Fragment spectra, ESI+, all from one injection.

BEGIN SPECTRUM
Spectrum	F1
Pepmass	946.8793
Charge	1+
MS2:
647.5965 / 100 (C42H79O4+),
577.5186 / 42 (C37H69O4+),
673.6129 / 40 (C44H81O4+),
603.5345 / 34 (C39H71O4+),
95.0855 / 32 (C7H11+),
109.1011 / 20 (C8H13+),
265.2522 / 19 (C18H33O+),
97.1011 / 19 (C7H13+),
675.6278 / 14 (C44H83O4+),
123.1165 / 14 (C9H15+),
645.5794 / 13 (C42H77O4+),
121.1010 / 13 (C9H13+),
135.1165 / 11 (C10H15+),
111.1167 / 9 (C8H15+),
335.3292 / 8 (C23H43O+),
575.5009 / 7 (C37H67O4+),
247.2414 / 7 (C18H31+),
149.1318 / 7 (C11H17+),
549.4913 / 7,
137.1321 / 7 (C10H17+),
239.2364 / 6 (C16H31O+),
605.5510 / 5 (C39H73O4+),
661.6153 / 5 (C43H81O4+),
563.5014 / 4 (C36H67O4+),
163.1478 / 4,
151.1481 / 4,
339.2904 / 4,
307.3007 / 4,
313.2728 / 3,
93.0700 / 3,
107.0855 / 3,
591.5319 / 3,
237.2197 / 3,
633.5810 / 3,
619.5721 / 3,
111.0806 / 2
END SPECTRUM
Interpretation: Lipid: TG 57:2 (C60H112O6, [M+NH4]+). It comes off at 4392 s.

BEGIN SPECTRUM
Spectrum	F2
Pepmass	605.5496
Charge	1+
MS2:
605.5480 / 100 (C39H73O4+ (precursor)),
95.0854 / 76 (C7H11+),
109.1011 / 52 (C8H13+),
97.1011 / 43 (C7H13+),
135.1166 / 30 (C10H15+),
121.1011 / 29 (C9H13+),
123.1166 / 27 (C9H15+),
265.2520 / 23 (C18H33O+),
111.1167 / 21 (C8H15+),
149.1322 / 15 (C11H17+),
137.1322 / 13 (C10H17+),
247.2419 / 11 (C18H31+),
107.0855 / 9 (C8H11+),
93.0698 / 8 (C7H9+),
267.2688 / 8 (C18H35O+),
163.1478 / 6 (C12H19+),
165.1633 / 4 (C12H21+),
96.0890 / 3,
153.1271 / 3 (C10H17O+),
125.1321 / 3,
111.0805 / 2,
122.1047 / 2,
139.1111 / 2,
266.2562 / 2,
293.2832 / 2,
113.0957 / 2,
110.1045 / 2,
127.1121 / 2,
177.1637 / 2,
136.1200 / 2,
191.1794 / 2,
249.2590 / 2,
179.1792 / 2,
193.1942 / 2,
167.1424 / 2
END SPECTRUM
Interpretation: Likely formula C39H74O5 ([M+H-H2O]+, ion C39H73O4+). Class: Glycerolipids. It comes off at 4393 s.

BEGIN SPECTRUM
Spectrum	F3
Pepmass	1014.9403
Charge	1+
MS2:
715.6582 / 100 (C47H87O4+),
603.5341 / 52 (C39H71O4+),
95.0854 / 23 (C7H11+),
265.2517 / 21 (C18H33O+),
631.5642 / 18 (C41H75O4+),
109.1011 / 15 (C8H13+),
97.1010 / 13 (C7H13+),
377.3770 / 11 (C26H49O+),
121.1008 / 10 (C9H13+),
135.1166 / 10 (C10H15+),
687.6270 / 9 (C45H83O4+),
111.1165 / 9 (C8H15+),
123.1164 / 7 (C9H15+),
247.2417 / 7 (C18H31+),
149.1322 / 6 (C11H17+),
689.6453 / 6 (C45H85O4+),
713.6470 / 5,
659.5939 / 4 (C43H79O4+),
349.3445 / 4 (C24H45O+),
163.1482 / 4,
339.2891 / 3,
93.0698 / 3,
165.1628 / 3,
137.1319 / 3,
741.6705 / 3,
151.1473 / 3,
125.1323 / 2
END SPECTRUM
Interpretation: Level 3: TG 62:3 | C65H120O6 | [M+NH4]+. Sum composition; the individual chains are not resolved. It comes off at 4432 s.

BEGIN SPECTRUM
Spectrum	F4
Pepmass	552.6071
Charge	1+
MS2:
552.6061 / 100 (C37H78NO+ (precursor)),
296.3305 / 15 (C20H42N+),
534.5968 / 5 (C37H76N+ loss of H2O),
356.3881 / 4 (C23H50NO+ loss of C14H28),
300.3251 / 2 (C19H42NO+),
282.3149 / 1
END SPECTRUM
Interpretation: Composition C37H78NO+; not identified further. It comes off at 4432 s.
Candidates, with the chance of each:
  hydroxy-methyl-dioctadecylazanium, CCCCCCCCCCCCCCCCCC[N+](C)(O)CCCCCCCCCCCCCCCCCC as [M]+ 0.28
  CCCCCCCCCCC(CCCC)CCC[N+](C)([O-])CCCC(CCCC)CCCCCCCCCC as [M+H]+ 0.06
  not listed 0.66

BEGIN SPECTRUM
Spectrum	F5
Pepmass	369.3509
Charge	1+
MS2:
369.3512 / 100 (C27H45+ (precursor)),
161.1322 / 15 (C12H17+),
147.1166 / 14 (C11H15+),
135.1167 / 11 (C10H15+),
109.1011 / 8 (C8H13+),
175.1479 / 7 (C13H19+ loss of C14H26),
149.1323 / 6 (C11H17+),
243.2104 / 6 (C18H27+ loss of C9H18),
95.0855 / 6 (C7H11+),
259.2419 / 6 (C19H31+ loss of C8H14),
189.1635 / 5 (C14H21+ loss of C13H24),
215.1792 / 5 (C16H23+ loss of C11H22),
287.2730 / 5 (C21H35+ loss of C6H10),
257.2260 / 5 (C19H29+ loss of C8H16),
233.2261 / 4 (C17H29+ loss of C10H16),
203.1792 / 4 (C15H23+ loss of C12H22),
123.1167 / 4 (C9H15+),
273.2573 / 4 (C20H33+ loss of C7H12),
229.1949 / 3 (C17H25+ loss of C10H20),
121.1010 / 3 (C9H13+),
163.1479 / 3 (C12H19+),
247.2419 / 3 (C18H31+ loss of C9H14),
133.1010 / 3 (C10H13+),
201.1637 / 3 (C15H21+ loss of C12H24),
205.1949 / 2 (C15H25+ loss of C12H20),
97.1011 / 2 (C7H13+),
219.2102 / 2 (C16H27+ loss of C11H18),
217.1947 / 2 (C16H25+ loss of C11H20),
107.0855 / 2 (C8H11+),
111.1167 / 2 (C8H15+),
137.1323 / 2 (C10H17+),
119.0854 / 2 (C9H11+),
179.1792 / 2 (C13H23+ loss of C14H22),
177.1634 / 2 (C13H21+ loss of C14H24),
193.1947 / 2 (C14H25+ loss of C13H20),
165.1633 / 1 (C12H21+)
END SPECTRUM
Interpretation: Composition C27H45+; not identified further. Class: Steroids and steroid derivatives. It comes off at 4437 s.

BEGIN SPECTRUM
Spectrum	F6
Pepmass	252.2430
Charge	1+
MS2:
140.1430 / 100 (C9H18N+ loss of C6H12N2),
153.1384 / 47 (C9H17N2+ loss of C6H13N),
195.1851 / 18 (C12H23N2+ loss of C3H7N),
252.2435 / 10 (C15H30N3+ (precursor)),
180.1742 / 10 (C12H22N+ loss of C3H8N2),
138.1274 / 7 (C9H16N+ loss of C6H14N2),
98.0963 / 6 (C6H12N+ loss of C9H18N2),
155.1540 / 4 (C9H19N2+ loss of C6H11N),
96.0807 / 3
END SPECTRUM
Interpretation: Likely formula C15H29N3 ([M+H]+, ion C15H30N3+). It comes off at 4451 s.

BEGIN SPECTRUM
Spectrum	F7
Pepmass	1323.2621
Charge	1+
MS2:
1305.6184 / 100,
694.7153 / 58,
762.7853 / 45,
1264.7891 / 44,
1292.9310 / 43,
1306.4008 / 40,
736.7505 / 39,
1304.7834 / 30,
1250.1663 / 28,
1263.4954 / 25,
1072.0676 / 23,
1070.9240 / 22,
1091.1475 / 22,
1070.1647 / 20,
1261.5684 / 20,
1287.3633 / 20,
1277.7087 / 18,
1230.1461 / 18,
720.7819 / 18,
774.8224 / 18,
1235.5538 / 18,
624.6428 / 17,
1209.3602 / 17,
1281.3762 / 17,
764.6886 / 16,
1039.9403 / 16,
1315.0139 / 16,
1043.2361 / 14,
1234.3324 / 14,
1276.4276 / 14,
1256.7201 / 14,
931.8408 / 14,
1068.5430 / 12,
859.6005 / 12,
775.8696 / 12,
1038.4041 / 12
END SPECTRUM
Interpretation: No confident match or formula. It comes off at 4470 s.

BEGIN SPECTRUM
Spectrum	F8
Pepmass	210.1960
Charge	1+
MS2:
153.1385 / 100 (C9H17N2+ loss of C3H7N),
138.1275 / 41 (C9H16N+ loss of C3H8N2),
98.0963 / 23 (C6H12N+ loss of C6H12N2),
113.1073 / 14 (C6H13N2+ loss of C6H11N),
150.1276 / 10 (C10H16N+ loss of C2H8N2),
193.1697 / 10 (C12H21N2+ loss of NH3),
168.1384 / 5,
96.0806 / 5 (C6H10N+ loss of C6H14N2),
164.1064 / 4,
148.1117 / 4,
192.1379 / 4,
149.1198 / 4,
150.0911 / 3,
178.1225 / 3,
136.1122 / 2,
151.1228 / 2,
152.1070 / 2
END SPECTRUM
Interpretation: Likely formula C12H23N3 ([M+H]+, ion C12H24N3+). It comes off at 4475 s.

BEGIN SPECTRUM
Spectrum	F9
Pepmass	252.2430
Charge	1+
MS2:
140.1431 / 100 (C9H18N+ loss of C6H12N2),
153.1385 / 49 (C9H17N2+ loss of C6H13N),
252.2434 / 21 (C15H30N3+ (precursor)),
195.1852 / 17 (C12H23N2+ loss of C3H7N),
180.1744 / 14 (C12H22N+ loss of C3H8N2),
138.1275 / 8 (C9H16N+ loss of C6H14N2),
155.1541 / 6 (C9H19N2+ loss of C6H11N),
98.0964 / 6 (C6H12N+ loss of C9H18N2),
113.1072 / 3
END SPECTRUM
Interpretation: Likely formula C15H29N3 ([M+H]+, ion C15H30N3+). It comes off at 4512 s.

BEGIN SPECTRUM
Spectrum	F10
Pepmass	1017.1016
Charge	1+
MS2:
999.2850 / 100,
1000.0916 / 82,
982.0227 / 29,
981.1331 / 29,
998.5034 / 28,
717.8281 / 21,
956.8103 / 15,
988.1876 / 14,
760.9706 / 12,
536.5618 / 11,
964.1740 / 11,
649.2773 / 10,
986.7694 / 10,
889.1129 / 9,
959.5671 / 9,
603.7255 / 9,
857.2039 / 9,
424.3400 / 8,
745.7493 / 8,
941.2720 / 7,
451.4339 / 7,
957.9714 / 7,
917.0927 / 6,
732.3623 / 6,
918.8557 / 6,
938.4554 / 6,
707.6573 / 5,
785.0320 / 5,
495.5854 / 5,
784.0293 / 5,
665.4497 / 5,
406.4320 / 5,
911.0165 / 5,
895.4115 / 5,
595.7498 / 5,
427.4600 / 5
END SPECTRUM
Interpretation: No annotation. It comes off at 4517 s.

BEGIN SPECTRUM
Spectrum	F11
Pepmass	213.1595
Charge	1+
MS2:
153.1385 / 100 (C9H17N2+ loss of C2H4O2),
213.1591 / 64 (C11H21N2O2+ (precursor)),
98.0964 / 42 (C6H12N+ loss of C5H9NO2),
112.1120 / 34 (C7H14N+ loss of C4H7NO2),
138.1275 / 19 (C9H16N+ loss of C2H5NO2),
113.1073 / 8 (C6H13N2+ loss of C5H8O2),
96.0807 / 7 (C6H10N+ loss of C5H11NO2),
154.1225 / 5 (C9H16NO+ loss of C2H5NO),
100.1121 / 4,
171.1488 / 3,
114.0912 / 3,
196.1691 / 3,
156.1016 / 2,
155.1542 / 2,
171.1854 / 2,
99.0803 / 2,
141.1272 / 2
END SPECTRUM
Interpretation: Likely formula C11H20N2O2 ([M+H]+, ion C11H21N2O2+). It comes off at 4522 s.

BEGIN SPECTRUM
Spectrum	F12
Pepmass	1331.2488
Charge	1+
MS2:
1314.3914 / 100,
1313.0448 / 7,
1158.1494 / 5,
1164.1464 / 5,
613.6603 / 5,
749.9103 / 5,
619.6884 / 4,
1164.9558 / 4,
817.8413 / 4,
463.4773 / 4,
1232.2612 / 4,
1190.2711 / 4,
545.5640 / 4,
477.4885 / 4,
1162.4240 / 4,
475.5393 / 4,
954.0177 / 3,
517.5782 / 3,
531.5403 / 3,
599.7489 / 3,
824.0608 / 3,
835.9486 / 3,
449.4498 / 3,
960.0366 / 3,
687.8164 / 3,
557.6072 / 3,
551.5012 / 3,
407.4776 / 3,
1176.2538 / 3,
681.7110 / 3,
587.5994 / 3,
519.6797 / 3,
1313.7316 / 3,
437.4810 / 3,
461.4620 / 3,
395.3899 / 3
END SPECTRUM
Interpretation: Not annotated. It comes off at 4535 s.

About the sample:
Species: Homo sapiens
Mass spectrometer: LTQ Orbitrap Velos
Method: lipidomics, positive mode, LTQ Orbitrap Velos, HSS T3 column
Time: 0 h
Treatment: icMERS-CoV infection
Material: primary human airway epithelial cells
Extract: MPLEx chloroform/methanol, organic phase
Title: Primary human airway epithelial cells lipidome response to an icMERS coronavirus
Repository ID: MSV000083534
